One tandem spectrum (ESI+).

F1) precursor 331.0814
  331.081	100 C17H15O7+ precursor
  316.058	18 C16H12O7+•
  285.076	15 C16H13O5+ (loss of CH2O2)
  275.091	7 C15H15O5+ (loss of C2O2)
  271.061	6 C15H11O5+ (loss of C2H4O2)
  243.065	7 C14H11O4+ (loss of C3H4O3)
  242.057	7 C14H10O4+•
  167.034	12 C8H7O4+
  150.031	6 C8H6O3+•
  98.985	5
Which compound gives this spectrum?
The ion is C17H15O7+. (p = 1.00). CE 27.5.

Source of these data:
Organism listed for the study: Wisteria sinensis
MS platform: Q Exactive
Project: Reference metabolome of Wisteria sinensis, several tissues, redundant spectra removed
